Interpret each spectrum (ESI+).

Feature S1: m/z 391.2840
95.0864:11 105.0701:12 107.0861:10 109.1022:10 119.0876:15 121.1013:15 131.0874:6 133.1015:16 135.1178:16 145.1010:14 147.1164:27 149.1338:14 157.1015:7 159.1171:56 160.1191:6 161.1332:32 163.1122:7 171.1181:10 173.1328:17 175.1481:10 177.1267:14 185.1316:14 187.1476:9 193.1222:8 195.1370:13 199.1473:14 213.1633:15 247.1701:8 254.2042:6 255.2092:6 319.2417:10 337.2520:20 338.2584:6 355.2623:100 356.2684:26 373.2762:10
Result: C24H39O4+; most likely C24H38O4 as [M+H]+. No structure assigned. Likely class: Steroids and steroid derivatives. tR 5.2 min.
Fragment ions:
- 355.2623: C24H35O2+ (loss of 2 H2O)
- 337.2520: C24H33O+ (loss of 3 H2O)
- 319.2417: C24H31+ (loss of H8O4)
- 247.1701: C16H23O2+
- 213.1633: C16H21+
- 199.1473: C15H19+
- 195.1370: C12H19O2+
- 193.1222: C12H17O2+
- 187.1476: C14H19+
- 185.1316: C14H17+
- 177.1267: C12H17O+
- 175.1481: C13H19+
- 173.1328: C13H17+
- 163.1122: C11H15O+
- 161.1332: C12H17+
- 159.1171: C12H15+
- 157.1015: C12H13+
- 147.1164: C11H15+
- 145.1010: C11H13+
- 135.1178: C10H15+
- 133.1015: C10H13+
- 121.1013: C9H13+
- 109.1022: C8H13+
- 107.0861: C8H11+
- 105.0701: C8H9+
- 95.0864: C7H11+
Structure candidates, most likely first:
- 0.16 CC(CCC(=O)O)C1CCC2C3CC(=O)C4CC(O)CCC4(C)C3CCC12C as [M+H]+
- 0.06 3beta,7beta-Dihydroxychol-5-en-24-oic Acid, CC(CCC(=O)O)C1CCC2C3C(O)C=C4CC(O)CCC4(C)C3CCC12C as [M+H]+
- 0.04 Muricholic acid, CC(CCC(=O)O)C1CCC2C3C(O)C(O)C4CC(O)CCC4(C)C3CCC12C as [M+H-H2O]+
- 0.04 12alpha-hydroxy-3-oxo-5beta-cholan-24-oate, CC(CCC(=O)O)C1CCC2C3CCC4CC(=O)CCC4(C)C3CC(O)C12C as [M+H]+
- 0.70 none of these

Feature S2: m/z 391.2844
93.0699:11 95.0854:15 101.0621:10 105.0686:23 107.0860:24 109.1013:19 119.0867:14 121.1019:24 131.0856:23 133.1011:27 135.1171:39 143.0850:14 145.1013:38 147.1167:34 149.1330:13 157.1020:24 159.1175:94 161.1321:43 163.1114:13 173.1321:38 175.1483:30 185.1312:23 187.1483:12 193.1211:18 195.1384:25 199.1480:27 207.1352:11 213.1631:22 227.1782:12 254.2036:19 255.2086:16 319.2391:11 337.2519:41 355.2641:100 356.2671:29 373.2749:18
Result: C24H39O4+; most likely C24H38O4 as [M+H]+. No structure assigned. tR 5.2 min.
Fragment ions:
- 373.2749: C24H37O3+ (loss of H2O)
- 355.2641: C24H35O2+ (loss of 2 H2O)
- 337.2519: C24H33O+ (loss of 3 H2O)
- 254.2036: C19H26+•
- 213.1631: C16H21+
- 199.1480: C15H19+
- 195.1384: C12H19O2+
- 187.1483: C14H19+
- 175.1483: C13H19+
- 173.1321: C13H17+
- 163.1114: C11H15O+
- 161.1321: C12H17+
- 159.1175: C12H15+
- 157.1020: C12H13+
- 149.1330: C11H17+
- 147.1167: C11H15+
- 145.1013: C11H13+
- 143.0850: C11H11+
- 135.1171: C10H15+
- 133.1011: C10H13+
- 131.0856: C10H11+
- 121.1019: C9H13+
- 109.1013: C8H13+
- 107.0860: C8H11+
- 95.0854: C7H11+
- 93.0699: C7H9+
Structure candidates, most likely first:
- 0.16 CC(CCC(=O)O)C1CCC2C3CC(=O)C4CC(O)CCC4(C)C3CCC12C as [M+H]+
- 0.06 3beta,7beta-Dihydroxychol-5-en-24-oic Acid, CC(CCC(=O)O)C1CCC2C3C(O)C=C4CC(O)CCC4(C)C3CCC12C as [M+H]+
- 0.04 Muricholic acid, CC(CCC(=O)O)C1CCC2C3C(O)C(O)C4CC(O)CCC4(C)C3CCC12C as [M+H-H2O]+
- 0.04 12alpha-hydroxy-3-oxo-5beta-cholan-24-oate, CC(CCC(=O)O)C1CCC2C3CCC4CC(=O)CCC4(C)C3CC(O)C12C as [M+H]+
- 0.70 none of these

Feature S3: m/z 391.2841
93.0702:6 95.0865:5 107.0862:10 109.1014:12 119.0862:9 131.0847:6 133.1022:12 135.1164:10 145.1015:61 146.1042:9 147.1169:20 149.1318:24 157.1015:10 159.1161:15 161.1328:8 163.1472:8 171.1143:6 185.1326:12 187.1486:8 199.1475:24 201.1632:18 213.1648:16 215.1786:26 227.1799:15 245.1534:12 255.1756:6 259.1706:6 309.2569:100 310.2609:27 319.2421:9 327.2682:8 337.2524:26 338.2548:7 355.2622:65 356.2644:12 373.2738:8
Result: [M+H]+ of 12-Ketolithocholic acid (C24H38O4); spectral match. CC(CCC(=O)O)C1CCC2C3CCC4CC(O)CCC4(C)C3CC(=O)C12C. Class: Lipids and lipid-like molecules / Steroids and steroid derivatives. tR 6.0 min.
Fragment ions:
- 373.2738: C24H37O3+ (loss of H2O)
- 355.2622: C24H35O2+ (loss of 2 H2O)
- 337.2524: C24H33O+ (loss of 3 H2O)
- 327.2682: C23H35O+ (loss of CH2O2 + H2O)
- 319.2421: C24H31+ (loss of H8O4)
- 309.2569: C23H33+ (loss of CH6O4)
- 245.1534: C16H21O2+
- 227.1799: C17H23+
- 215.1786: C16H23+
- 201.1632: C15H21+
- 199.1475: C15H19+
- 187.1486: C14H19+
- 185.1326: C14H17+
- 163.1472: C12H19+
- 161.1328: C12H17+
- 159.1161: C12H15+
- 157.1015: C12H13+
- 149.1318: C11H17+
- 147.1169: C11H15+
- 145.1015: C11H13+
- 135.1164: C10H15+
- 131.0847: C10H11+
- 119.0862: C9H11+
- 109.1014: C8H13+
- 107.0862: C8H11+
- 95.0865: C7H11+
- 93.0702: C7H9+

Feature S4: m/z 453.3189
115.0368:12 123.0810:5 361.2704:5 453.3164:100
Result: C24H46NaO6+; most likely C24H46O6 as [M+Na]+. No structure assigned. tR 7.1 min.
Fragment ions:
- 453.3164: C24H46NaO6+ (precursor)
- 361.2704: C21H38NaO3+ (loss of C3H8O3)
- 123.0810: C8H11O+
- 115.0368: C3H8NaO3+

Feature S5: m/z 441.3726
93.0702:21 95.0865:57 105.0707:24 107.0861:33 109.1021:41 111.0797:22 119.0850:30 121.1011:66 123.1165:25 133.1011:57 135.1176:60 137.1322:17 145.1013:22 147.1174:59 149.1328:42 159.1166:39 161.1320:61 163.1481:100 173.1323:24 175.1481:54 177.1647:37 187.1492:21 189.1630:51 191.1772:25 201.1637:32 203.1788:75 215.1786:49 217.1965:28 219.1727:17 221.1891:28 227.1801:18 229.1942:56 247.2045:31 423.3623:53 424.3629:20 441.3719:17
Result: Composition C30H49O2+; not identified further. tR 7.5 min.
Fragment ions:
- 441.3719: C30H49O2+ (precursor)
- 423.3623: C30H47O+ (loss of H2O)
- 229.1942: C17H25+
- 227.1801: C17H23+
- 221.1891: C15H25O+
- 215.1786: C16H23+
- 203.1788: C15H23+
- 201.1637: C15H21+
- 189.1630: C14H21+
- 177.1647: C13H21+
- 175.1481: C13H19+
- 173.1323: C13H17+
- 163.1481: C12H19+
- 161.1320: C12H17+
- 159.1166: C12H15+
- 149.1328: C11H17+
- 147.1174: C11H15+
- 145.1013: C11H13+
- 137.1322: C10H17+
- 135.1176: C10H15+
- 133.1011: C10H13+
- 123.1165: C9H15+
- 121.1011: C9H13+
- 119.0850: C9H11+
- 111.0797: C7H11O+
- 109.1021: C8H13+
- 107.0861: C8H11+
- 105.0707: C8H9+
- 95.0865: C7H11+
- 93.0702: C7H9+

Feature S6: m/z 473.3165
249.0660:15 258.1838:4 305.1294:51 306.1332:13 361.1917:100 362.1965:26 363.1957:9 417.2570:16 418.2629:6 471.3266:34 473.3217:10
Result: C29H46O3P+; most likely C29H45O3P as [M+H]+. No structure assigned. tR 9.2 min.
Fragment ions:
- 473.3217: C29H46O3P+ (precursor)
- 361.1917: C21H30O3P+
- 305.1294: C17H22O3P+
Structure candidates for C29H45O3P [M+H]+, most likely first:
- 0.25 CC(C)(C)c1ccc(OP(C)(=O)Oc2ccc(C(C)(C)C)cc2C(C)(C)C)c(C(C)(C)C)c1
- 0.14 bis(2,4-ditert-butylphenyl) methyl phosphite, COP(Oc1ccc(C(C)(C)C)cc1C(C)(C)C)Oc1ccc(C(C)(C)C)cc1C(C)(C)C
- 0.11 Cc1cc(C(C)(C)C)c(OP(O)Oc2ccc(C(C)(C)C)cc2C(C)(C)C)c(C(C)(C)C)c1
- 0.50 none of these

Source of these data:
Species: Mus musculus
Mass spectrometer: maXis
Preparation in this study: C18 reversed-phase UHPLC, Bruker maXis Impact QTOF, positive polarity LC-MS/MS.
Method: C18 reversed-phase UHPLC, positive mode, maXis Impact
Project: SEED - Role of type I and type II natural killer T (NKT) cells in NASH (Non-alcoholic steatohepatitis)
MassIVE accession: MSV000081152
